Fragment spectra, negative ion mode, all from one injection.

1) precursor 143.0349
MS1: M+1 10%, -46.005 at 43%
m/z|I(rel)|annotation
41.0038|873|C2HO-
43.0195|999|C2H3O-
44.9989|229|CHO2- (C5H6O2 lost)
51.0240|100|C4H3- (C2H4O4 lost)
55.0189|241|C3H3O- (C3H4O3 lost)
59.0138|380|C2H3O2- (C4H4O2 lost)
67.0185|77|C4H3O- (C2H4O3 lost)
69.0349|144|C4H5O- (C2H2O3 lost)
71.0131|223|C3H3O2- (C3H4O2 lost)
79.0185|184|C5H3O- (CH2O2 + H2O lost)
Best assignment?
The ion is C6H7O4-. tR 1.1 min. CE 30.

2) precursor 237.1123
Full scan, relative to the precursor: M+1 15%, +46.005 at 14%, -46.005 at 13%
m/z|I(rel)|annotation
43.0200|159|
57.0346|200|C3H5O-
59.0145|675|C2H3O2-
69.0355|147|C4H5O-
84.0213|202|
95.0492|322|
97.0296|999|C5H5O2-
137.0631|206|
141.0197|210|C6H5O4- (C7H12 lost)
158.9621|334|
Identity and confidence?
The ion is C13H17O4-. tR 1.1 min. CE 30.

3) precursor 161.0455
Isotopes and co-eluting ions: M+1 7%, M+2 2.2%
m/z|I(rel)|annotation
41.0040|204|C2HO-
43.0192|20|
44.9994|41|
57.0349|999|C3H5O-
59.0136|330|C2H3O2-
69.0346|164|C4H5O- (C2H4O4 lost)
71.0152|71|
73.0292|24|
97.0285|123|C5H5O2- (CH2O2 + H2O lost)
161.0443|121|C6H9O5- (precursor)
Annotation?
Ion C6H9O5-, likely [M-H]- of C6H10O5; structure open. tR 1.1 min. CE 30.
Chance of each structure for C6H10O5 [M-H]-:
5,6-dihydroxy-2-oxohexanoic acid, O=C(O)C(=O)CCC(O)CO (0.07)
1,6-anhydro-b-glucose, OC1C2COC(O2)C(O)C1O (0.04)
3-hydroxy-5-(hydroxymethyl)oxolane-3-carboxylic acid, O=C(O)C1(O)COC(CO)C1 (0.03)
something else (0.86)

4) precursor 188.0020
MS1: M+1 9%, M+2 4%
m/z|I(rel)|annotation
79.9571|421|
109.0155|349|
124.0359|41|
144.9825|82|
172.9796|689|C5H3NO4S-•
188.0033|999|C6H6NO4S- (precursor)
Best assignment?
Ion C6H6NO4S-, likely [M-H]- of C6H7NO4S; structure open. tR 1.1 min. CE 30.
Chance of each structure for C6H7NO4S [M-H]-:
5-methoxypyridine-3-sulfonic acid, COc1cncc(S(=O)(=O)O)c1 (0.22)
6-methoxypyridine-3-sulfonic acid, COc1ccc(S(=O)(=O)O)cn1 (0.17)
something else (0.61)

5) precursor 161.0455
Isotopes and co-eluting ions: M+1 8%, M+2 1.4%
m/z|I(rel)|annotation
41.0033|115|C2HO-
44.9962|13|
57.0349|999|C3H5O-
59.0141|191|C2H3O2-
69.0354|69|C4H5O- (C2H4O4 lost)
71.0140|65|C3H3O2- (C3H6O3 lost)
85.0299|13|
97.0297|64|C5H5O2- (CH2O2 + H2O lost)
116.9314|32|
161.0449|142|C6H9O5- (precursor)
What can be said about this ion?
Ion C6H9O5-, likely [M-H]- of C6H10O5; structure open. tR 1.1 min. CE 30.
Chance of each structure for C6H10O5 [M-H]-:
5,6-dihydroxy-2-oxohexanoic acid, O=C(O)C(=O)CCC(O)CO (0.07)
1,6-anhydro-b-glucose, OC1C2COC(O2)C(O)C1O (0.04)
3-hydroxy-5-(hydroxymethyl)oxolane-3-carboxylic acid, O=C(O)C1(O)COC(CO)C1 (0.03)
something else (0.86)

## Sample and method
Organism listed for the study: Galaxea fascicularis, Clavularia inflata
Mass spectrometer: ABI Sciex 6600 TripleTOF
Preparation in this study: Frozen holobiont ground, extracted with methanol/acetonitrile/water (2:2:1), dried, reconstituted in acetonitrile/water; HILIC (BEH Amide) LC-MS/MS on TripleTOF 6600, IDA, positive and negative modes.
This injection: treatment: control (27 °C); material: whole coral holobiont; method: HILIC, negative mode; time: 72 h
Dataset: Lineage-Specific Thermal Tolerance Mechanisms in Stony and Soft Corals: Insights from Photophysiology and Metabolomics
